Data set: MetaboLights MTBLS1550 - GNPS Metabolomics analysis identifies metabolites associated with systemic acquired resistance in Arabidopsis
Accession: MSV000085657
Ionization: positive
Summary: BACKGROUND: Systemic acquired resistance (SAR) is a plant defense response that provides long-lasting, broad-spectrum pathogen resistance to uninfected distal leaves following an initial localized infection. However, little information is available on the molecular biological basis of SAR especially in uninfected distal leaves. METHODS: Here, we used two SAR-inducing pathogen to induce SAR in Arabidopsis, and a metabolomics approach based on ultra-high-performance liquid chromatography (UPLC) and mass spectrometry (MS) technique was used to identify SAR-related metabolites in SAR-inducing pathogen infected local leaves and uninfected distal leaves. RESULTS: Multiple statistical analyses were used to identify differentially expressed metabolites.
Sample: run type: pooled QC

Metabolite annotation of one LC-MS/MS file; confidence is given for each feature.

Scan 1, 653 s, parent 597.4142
m/z:55.0551 height:9 assignment:C4H7+
m/z:67.0550 height:14 assignment:C5H7+
m/z:69.0706 height:5 assignment:C5H9+
m/z:79.0548 height:17 assignment:C6H7+
m/z:81.0704 height:15 assignment:C6H9+
m/z:91.0547 height:19 assignment:C7H7+
m/z:93.0704 height:16 assignment:C7H9+
m/z:95.0495 height:4 assignment:C6H7O+
m/z:95.0860 height:11 assignment:C7H11+
m/z:105.0702 height:19 assignment:C8H9+
m/z:107.0860 height:11 assignment:C8H11+
m/z:109.1014 height:6 assignment:C8H13+
m/z:117.0701 height:6 assignment:C9H9+
m/z:119.0858 height:17 assignment:C9H11+
m/z:121.1016 height:6 assignment:C9H13+
m/z:131.0856 height:12 assignment:C10H11+
m/z:133.1012 height:18 assignment:C10H13+
m/z:143.0859 height:7 assignment:C11H11+
m/z:145.1009 height:11 assignment:C11H13+
m/z:147.1166 height:14 assignment:C11H15+
m/z:149.0963 height:4 assignment:C10H13O+
m/z:157.1009 height:6 assignment:C12H13+
m/z:159.1159 height:8
m/z:161.1329 height:6 assignment:C12H17+
m/z:171.1169 height:6 assignment:C13H15+
m/z:173.1326 height:5 assignment:C13H17+
m/z:213.1639 height:12 assignment:C16H21+
m/z:231.1741 height:21 assignment:C16H23O+
m/z:259.2049 height:8
m/z:275.1995 height:10
m/z:321.2052 height:7
m/z:349.2364 height:8
m/z:487.3584 height:4 assignment:C34H47O2+
m/z:579.4037 height:38 assignment:C37H55O5+
m/z:580.4065 height:4
m/z:597.4143 height:100 assignment:C37H57O6+ precursor
Interpretation: Formula only (level 4): ion C37H57O6+; adduct uncertain.

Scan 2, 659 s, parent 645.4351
m/z:55.0187 height:5 assignment:C3H3O+
m/z:55.0551 height:12 assignment:C4H7+
m/z:67.0550 height:20 assignment:C5H7+
m/z:69.0707 height:9 assignment:C5H9+
m/z:71.0498 height:29 assignment:C4H7O+
m/z:79.0549 height:21 assignment:C6H7+
m/z:81.0704 height:59 assignment:C6H9+
m/z:83.0863 height:5 assignment:C6H11+
m/z:91.0548 height:17 assignment:C7H7+
m/z:93.0704 height:15 assignment:C7H9+
m/z:95.0498 height:6 assignment:C6H7O+
m/z:95.0861 height:14 assignment:C7H11+
m/z:97.0655 height:5 assignment:C6H9O+
m/z:105.0702 height:18 assignment:C8H9+
m/z:107.0498 height:5 assignment:C7H7O+
m/z:107.0860 height:10 assignment:C8H11+
m/z:109.0652 height:14 assignment:C7H9O+
m/z:109.1018 height:6 assignment:C8H13+
m/z:113.0966 height:7 assignment:C7H13O+
m/z:119.0858 height:12 assignment:C9H11+
m/z:121.1015 height:9 assignment:C9H13+
m/z:131.0862 height:7 assignment:C10H11+
m/z:133.1018 height:5 assignment:C10H13+
m/z:137.0961 height:5 assignment:C9H13O+
m/z:145.1011 height:5 assignment:C11H13+
m/z:147.1172 height:6 assignment:C11H15+
m/z:149.0965 height:6 assignment:C10H13O+
m/z:247.1694 height:7 assignment:C16H23O2+
m/z:275.1997 height:10
m/z:321.2062 height:10 assignment:C19H29O4+
m/z:349.2390 height:6 assignment:C21H33O4+
m/z:595.3980 height:18
m/z:596.4050 height:5
m/z:613.4169 height:10
m/z:627.4230 height:14
m/z:645.4355 height:100 assignment:C38H61O8+ precursor
Interpretation: Ion formula C38H61O8+; adduct and structure open. Confidence 0.93.

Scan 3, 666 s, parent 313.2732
m/z:55.0550 height:3 assignment:C4H7+
m/z:57.0344 height:9 assignment:C3H5O+
m/z:57.0707 height:32 assignment:C4H9+
m/z:67.0550 height:5 assignment:C5H7+
m/z:69.0706 height:4 assignment:C5H9+
m/z:71.0863 height:19 assignment:C5H11+
m/z:81.0704 height:8 assignment:C6H9+
m/z:83.0860 height:6 assignment:C6H11+
m/z:85.1018 height:10 assignment:C6H13+
m/z:95.0861 height:11 assignment:C7H11+
m/z:97.1014 height:4 assignment:C7H13+
m/z:109.1016 height:4 assignment:C8H13+
m/z:123.1170 height:2 assignment:C9H15+
m/z:239.2369 height:3 assignment:C16H31O+
m/z:257.2477 height:3 assignment:C16H33O2+
m/z:313.2736 height:100 assignment:C19H37O3+ precursor
Interpretation: Lipid MG 16:0 (C19H38O4, [M+H-H2O]+); chains and positions are not fixed. Confidence 0.92.

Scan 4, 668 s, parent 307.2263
m/z:55.0551 height:9 assignment:C4H7+
m/z:67.0550 height:14 assignment:C5H7+
m/z:69.0706 height:13 assignment:C5H9+
m/z:79.0548 height:10 assignment:C6H7+
m/z:81.0704 height:18 assignment:C6H9+
m/z:83.0497 height:4
m/z:83.0859 height:4 assignment:C6H11+
m/z:91.0547 height:10 assignment:C7H7+
m/z:93.0704 height:13 assignment:C7H9+
m/z:95.0497 height:5 assignment:C6H7O+
m/z:95.0861 height:12 assignment:C7H11+
m/z:105.0703 height:14 assignment:C8H9+
m/z:107.0859 height:8 assignment:C8H11+
m/z:109.0651 height:5 assignment:C7H9O+
m/z:109.1015 height:5 assignment:C8H13+
m/z:117.0704 height:4 assignment:C9H9+
m/z:119.0857 height:9 assignment:C9H11+
m/z:121.0651 height:5 assignment:C8H9O+
m/z:121.1012 height:5 assignment:C9H13+
m/z:131.0858 height:9 assignment:C10H11+
m/z:133.1012 height:12 assignment:C10H13+
m/z:145.1013 height:7 assignment:C11H13+
m/z:147.1168 height:7 assignment:C11H15+
m/z:149.0959 height:5 assignment:C10H13O+
m/z:151.1119 height:6 assignment:C10H15O+
m/z:159.1170 height:5 assignment:C12H15+
m/z:163.1115 height:4 assignment:C11H15O+
m/z:173.1325 height:4 assignment:C13H17+
m/z:219.1384 height:6
m/z:247.2062 height:4 assignment:C17H27O+
m/z:257.1899 height:11 assignment:C18H25O+
m/z:275.2003 height:91 assignment:C18H27O2+
m/z:276.2039 height:6
m/z:289.2162 height:4 assignment:C19H29O2+
m/z:307.2265 height:100 assignment:C19H31O3+ precursor
Interpretation: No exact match. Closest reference: FA 18:2;O3 ([M+H-2H2O]+ 293.2111), shifted by +14.0157 (+CH2). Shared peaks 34, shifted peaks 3. That gives C19H31O3+. Reads as one more CH2 (methylated form or homolog). The scaffold is a hypothesis.

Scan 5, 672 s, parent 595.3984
m/z:55.0187 height:10 assignment:C3H3O+
m/z:55.0550 height:7 assignment:C4H7+
m/z:67.0549 height:12 assignment:C5H7+
m/z:69.0705 height:21 assignment:C5H9+
m/z:79.0548 height:13 assignment:C6H7+
m/z:81.0705 height:19 assignment:C6H9+
m/z:83.0496 height:2 assignment:C5H7O+
m/z:83.0862 height:2 assignment:C6H11+
m/z:91.0547 height:14 assignment:C7H7+
m/z:93.0702 height:15 assignment:C7H9+
m/z:95.0497 height:5 assignment:C6H7O+
m/z:95.0860 height:8 assignment:C7H11+
m/z:97.0653 height:12 assignment:C6H9O+
m/z:105.0703 height:12 assignment:C8H9+
m/z:107.0497 height:8 assignment:C7H7O+
m/z:107.0860 height:8 assignment:C8H11+
m/z:109.0652 height:14 assignment:C7H9O+
m/z:117.0706 height:3 assignment:C9H9+
m/z:119.0858 height:7 assignment:C9H11+
m/z:121.0651 height:5 assignment:C8H9O+
m/z:121.1015 height:5 assignment:C9H13+
m/z:131.0856 height:11 assignment:C10H11+
m/z:133.1016 height:6 assignment:C10H13+
m/z:135.0805 height:5 assignment:C9H11O+
m/z:135.1167 height:2 assignment:C10H15+
m/z:145.1014 height:7 assignment:C11H13+
m/z:147.1170 height:2 assignment:C11H15+
m/z:149.0964 height:10 assignment:C10H13O+
m/z:151.1121 height:6 assignment:C10H15O+
m/z:159.1174 height:2 assignment:C12H15+
m/z:247.1694 height:5 assignment:C16H23O2+
m/z:257.1918 height:3
m/z:275.2006 height:22 assignment:C18H27O2+
m/z:349.2368 height:29 assignment:C21H33O4+
m/z:445.2961 height:8 assignment:C27H41O5+
m/z:595.3988 height:100 assignment:C37H55O6+ precursor
Interpretation: Formula only (level 4): ion C37H55O6+; adduct uncertain.

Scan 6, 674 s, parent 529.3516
m/z:55.0551 height:10 assignment:C4H7+
m/z:57.0344 height:2 assignment:C3H5O+
m/z:67.0550 height:18 assignment:C5H7+
m/z:69.0706 height:4 assignment:C5H9+
m/z:79.0548 height:17 assignment:C6H7+
m/z:81.0340 height:3 assignment:C5H5O+
m/z:81.0704 height:15 assignment:C6H9+
m/z:83.0863 height:3 assignment:C6H11+
m/z:91.0546 height:10 assignment:C7H7+
m/z:93.0702 height:14 assignment:C7H9+
m/z:95.0495 height:6 assignment:C6H7O+
m/z:95.0860 height:9 assignment:C7H11+
m/z:97.0655 height:2 assignment:C6H9O+
m/z:105.0703 height:7 assignment:C8H9+
m/z:107.0861 height:6 assignment:C8H11+
m/z:109.1018 height:5 assignment:C8H13+
m/z:117.0703 height:6 assignment:C9H9+
m/z:119.0859 height:4 assignment:C9H11+
m/z:121.0652 height:2 assignment:C8H9O+
m/z:121.1012 height:9 assignment:C9H13+
m/z:129.0702 height:2 assignment:C10H9+
m/z:131.0859 height:5 assignment:C10H11+
m/z:133.1018 height:6 assignment:C10H13+
m/z:135.1171 height:2 assignment:C10H15+
m/z:143.0861 height:4 assignment:C11H11+
m/z:145.1018 height:4 assignment:C11H13+
m/z:147.1169 height:2 assignment:C11H15+
m/z:157.1017 height:2 assignment:C12H13+
m/z:159.1170 height:2 assignment:C12H15+
m/z:171.1173 height:2 assignment:C13H15+
m/z:183.1171 height:2 assignment:C14H15+
m/z:185.1326 height:2 assignment:C14H17+
m/z:223.1324 height:10 assignment:C13H19O3+
m/z:511.3432 height:10 assignment:C32H47O5+
m/z:512.3452 height:1
m/z:529.3535 height:100 assignment:C32H49O6+ precursor
Interpretation: Ion formula C32H49O6+; adduct and structure open. Confidence 0.98.

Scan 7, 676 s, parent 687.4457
m/z:55.0551 height:19 assignment:C4H7+
m/z:67.0550 height:17 assignment:C5H7+
m/z:69.0706 height:12 assignment:C5H9+
m/z:71.0498 height:15 assignment:C4H7O+
m/z:79.0548 height:26 assignment:C6H7+
m/z:81.0705 height:29 assignment:C6H9+
m/z:91.0546 height:23 assignment:C7H7+
m/z:93.0705 height:21 assignment:C7H9+
m/z:95.0496 height:10 assignment:C6H7O+
m/z:95.0860 height:12 assignment:C7H11+
m/z:105.0702 height:19 assignment:C8H9+
m/z:107.0495 height:8 assignment:C7H7O+
m/z:107.0859 height:14 assignment:C8H11+
m/z:109.0652 height:9 assignment:C7H9O+
m/z:117.0702 height:9 assignment:C9H9+
m/z:119.0855 height:12 assignment:C9H11+
m/z:121.0650 height:9 assignment:C8H9O+
m/z:121.1013 height:8 assignment:C9H13+
m/z:125.0962 height:8 assignment:C8H13O+
m/z:131.0858 height:12 assignment:C10H11+
m/z:133.1010 height:12 assignment:C10H13+
m/z:135.0807 height:15 assignment:C9H11O+
m/z:145.1012 height:9 assignment:C11H13+
m/z:147.1168 height:8 assignment:C11H15+
m/z:153.0909 height:9 assignment:C9H13O2+
m/z:163.0758 height:7 assignment:C10H11O2+
m/z:257.1899 height:7 assignment:C18H25O+
m/z:275.2003 height:52 assignment:C18H27O2+
m/z:289.1786 height:8
m/z:349.2369 height:30 assignment:C21H33O4+
m/z:395.2430 height:17 assignment:C22H35O6+
m/z:637.4086 height:13
m/z:655.4211 height:12 assignment:C39H59O8+
m/z:669.4357 height:100 assignment:C40H61O8+
m/z:670.4392 height:23
m/z:687.4471 height:38 assignment:C40H63O9+ precursor
Interpretation: Ion formula probably C40H63O9+. Confidence 0.52.

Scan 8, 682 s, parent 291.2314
m/z:55.0551 height:11 assignment:C4H7+
m/z:67.0550 height:19 assignment:C5H7+
m/z:69.0707 height:9 assignment:C5H9+
m/z:79.0549 height:40 assignment:C6H7+
m/z:81.0705 height:23 assignment:C6H9+
m/z:83.0861 height:5 assignment:C6H11+
m/z:91.0548 height:11 assignment:C7H7+
m/z:93.0704 height:50 assignment:C7H9+
m/z:95.0495 height:4 assignment:C6H7O+
m/z:95.0861 height:22 assignment:C7H11+
m/z:105.0705 height:11 assignment:C8H9+
m/z:107.0859 height:33 assignment:C8H11+
m/z:109.1014 height:9 assignment:C8H13+
m/z:119.0858 height:9 assignment:C9H11+
m/z:121.1014 height:32 assignment:C9H13+
m/z:131.0859 height:4 assignment:C10H11+
m/z:133.1013 height:9 assignment:C10H13+
m/z:135.1169 height:42 assignment:C10H15+
m/z:145.1012 height:2 assignment:C11H13+
m/z:147.1170 height:7 assignment:C11H15+
m/z:149.1327 height:26 assignment:C11H17+
m/z:159.1165 height:5 assignment:C12H15+
m/z:161.1329 height:6 assignment:C12H17+
m/z:163.1476 height:8 assignment:C12H19+
m/z:173.1330 height:2 assignment:C13H17+
m/z:175.1483 height:5 assignment:C13H19+
m/z:209.1540 height:2 assignment:C13H21O2+
m/z:241.1943 height:6
m/z:259.2058 height:9 assignment:C18H27O+
m/z:274.0920 height:4
m/z:291.2316 height:100 assignment:C19H31O2+ precursor
Interpretation: Ion formula C19H31O2+; adduct and structure open. Likely class: Fatty Acyls. Confidence 1.00.
